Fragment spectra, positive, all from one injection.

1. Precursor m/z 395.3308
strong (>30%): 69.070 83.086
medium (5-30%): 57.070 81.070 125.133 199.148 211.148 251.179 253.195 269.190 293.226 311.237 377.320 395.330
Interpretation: The ion is C28H43O+. Class: Steroids and steroid derivatives. (p = 1.00). It comes off at 7.7 min.
Peak formulas, by exact mass: 57.070 C4H9+ | 69.070 C5H9+ | 81.070 C6H9+ | 83.086 C6H11+ | 125.133 C9H17+ | 199.148 C15H19+ (loss of C13H24O) | 211.148 C16H19+ (loss of C12H24O) | 251.179 C19H23+ (loss of C9H20O) | 253.195 C19H25+ (loss of C9H18O) | 269.190 C19H25O+ (loss of C9H18) | 293.226 C22H29+ (loss of C6H14O) | 311.237 C22H31O+ (loss of C6H12) | 377.320 C28H41+ (loss of H2O) | 395.330 precursor

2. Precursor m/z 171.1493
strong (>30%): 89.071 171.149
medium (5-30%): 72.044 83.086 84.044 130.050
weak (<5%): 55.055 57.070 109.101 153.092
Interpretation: C9H19N2O+; most likely C9H18N2O as [M+H]+. No structure assigned. (p = 0.94). It comes off at 7.7 min.
Peak formulas, by exact mass: 55.055 C4H7+ (loss of C5H12N2O) | 57.070 C4H9+ (loss of C5H10N2O) | 72.044 C3H6NO+ (loss of C6H13N) | 83.086 C6H11+ (loss of C3H8N2O) | 84.044 C4H6NO+ (loss of C5H13N) | 89.071 C3H9N2O+ (loss of C6H10) | 171.149 precursor
Chance of each structure for C9H18N2O [M+H]+: 3-Cyclohexyl-1,1-dimethylurea, CN(C)C(=O)NC1CCCCC1, p=0.14 | something else, p=0.86

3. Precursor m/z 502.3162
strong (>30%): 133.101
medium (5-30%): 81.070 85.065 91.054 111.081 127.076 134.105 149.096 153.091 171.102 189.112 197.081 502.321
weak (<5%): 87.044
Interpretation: Level 3: C29H40O6 | [M+NH4]+ | CCCc1ccc(C2OC(C(O)CO)C3OC(c4ccc(CCC)cc4)OC(CCC)C3O2)cc1 or isomer. Belongs to Benzenoids / Benzene and substituted derivatives. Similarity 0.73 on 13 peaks. It comes off at 7.8 min.
Peak formulas, by exact mass: 85.065 C5H9O+ | 91.054 C7H7+ | 133.101 C10H13+ | 149.096 C10H13O+ | 153.091 C9H13O2+ | 171.102 C9H15O3+ | 189.112 C9H17O4+ | 502.321 precursor

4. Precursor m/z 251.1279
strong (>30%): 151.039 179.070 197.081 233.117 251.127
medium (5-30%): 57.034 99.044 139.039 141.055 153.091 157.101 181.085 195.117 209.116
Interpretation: C14H19O4+; most likely C14H18O4 as [M+H]+. No structure assigned. (p = 0.85). It comes off at 7.8 min.
Peak formulas, by exact mass: 57.034 C3H5O+ (loss of C11H14O3) | 99.044 C5H7O2+ (loss of C9H12O2) | 139.039 C7H7O3+ (loss of C7H12O) | 141.055 C7H9O3+ (loss of C7H10O) | 151.039 C8H7O3+ (loss of C6H12O) | 153.091 C9H13O2+ (loss of C5H6O2) | 157.101 C12H13+ (loss of C2H6O4) | 179.070 C10H11O3+ (loss of C4H8O) | 181.085 C10H13O3+ (loss of C4H6O) | 197.081 C10H13O4+ (loss of C4H6) | 233.117 C14H17O3+ (loss of H2O) | 251.127 precursor

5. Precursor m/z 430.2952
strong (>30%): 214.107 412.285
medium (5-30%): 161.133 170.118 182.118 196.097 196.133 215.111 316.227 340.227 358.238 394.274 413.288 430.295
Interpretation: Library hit: C(C)C(C)c1c(O)c(C(=O)C2C3C(C)CC(C)CC3C=CC2C2(C)OC2C)c(O)n1C; C26H39NO4; [M+H]+. It comes off at 7.8 min.
Peak formulas, by exact mass: 161.133 C12H17+ | 170.118 C9H16NO2+ from *c1c(O)c(C(C)CC)n(C)c1O | 182.118 C10H16NO2+ | 196.097 C10H14NO3+ from *C(=O)c1c(O)c(C(C)CC)n(C)c1O | 196.133 C11H18NO2+ | 214.107 C10H16NO4+ | 316.227 C20H30NO2+ (loss of C6H10O2) | 340.227 C22H30NO2+ (loss of C4H10O2) | 358.238 C22H32NO3+ from *C1C=CC2CC(C)CC(C)C2C1C(=O)c1c(O)c(C(C)CC)n(C)c1O | 394.274 C26H36NO2+ (loss of 2 H2O) | 412.285 C26H38NO3+ (loss of H2O) | 430.295 precursor

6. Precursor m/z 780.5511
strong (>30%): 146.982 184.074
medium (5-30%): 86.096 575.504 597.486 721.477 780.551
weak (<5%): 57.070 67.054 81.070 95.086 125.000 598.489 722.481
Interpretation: The ion is C42H80NNaO8P+. Class: Glycerophospholipids. (p = 0.99). It comes off at 7.8 min.
Peak formulas, by exact mass: 81.070 C6H9+ | 86.096 C5H12N+ | 95.086 C7H11+ | 146.982 C2H5NaO4P+ | 575.504 C37H67O4+ | 721.477 C39H71NaO8P+ (loss of C3H9N) | 780.551 precursor

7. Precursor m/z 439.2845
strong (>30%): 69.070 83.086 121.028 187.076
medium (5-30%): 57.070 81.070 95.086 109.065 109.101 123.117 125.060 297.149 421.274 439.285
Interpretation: The ion is C28H39O4+. (p = 0.99). It comes off at 7.8 min.
Peak formulas, by exact mass: 57.070 C4H9+ | 69.070 C5H9+ | 81.070 C6H9+ | 83.086 C6H11+ | 95.086 C7H11+ | 109.065 C7H9O+ | 109.101 C8H13+ | 121.028 C7H5O2+ | 123.117 C9H15+ | 125.060 C7H9O2+ | 187.076 C12H11O2+ | 297.149 C19H21O3+ (loss of C9H18O) | 421.274 C28H37O3+ (loss of H2O) | 439.285 precursor

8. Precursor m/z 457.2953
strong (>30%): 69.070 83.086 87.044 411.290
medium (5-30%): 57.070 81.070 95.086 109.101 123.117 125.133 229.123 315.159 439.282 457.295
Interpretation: The ion is C28H41O5+. (p = 1.00). It comes off at 7.8 min.
Peak formulas, by exact mass: 57.070 C4H9+ | 69.070 C5H9+ | 81.070 C6H9+ | 83.086 C6H11+ | 87.044 C4H7O2+ | 95.086 C7H11+ | 109.101 C8H13+ | 123.117 C9H15+ | 125.133 C9H17+ | 229.123 C15H17O2+ | 315.159 C19H23O4+ (loss of C9H18O) | 411.290 C27H39O3+ (loss of CH2O2) | 457.295 precursor

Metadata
Organism: Alternaria
Mass spectrometer: Q Exactive
Study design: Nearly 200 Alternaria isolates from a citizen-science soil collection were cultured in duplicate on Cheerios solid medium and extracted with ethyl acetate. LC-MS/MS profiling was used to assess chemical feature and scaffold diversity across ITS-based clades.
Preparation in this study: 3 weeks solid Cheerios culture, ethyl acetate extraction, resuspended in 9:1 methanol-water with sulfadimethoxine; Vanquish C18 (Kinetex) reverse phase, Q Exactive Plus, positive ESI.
Material: fungal culture extract
Method: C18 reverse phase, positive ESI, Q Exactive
Time: 3 weeks
Extract: ethyl acetate
Project: Chemical and Genetic Fungal Diversity
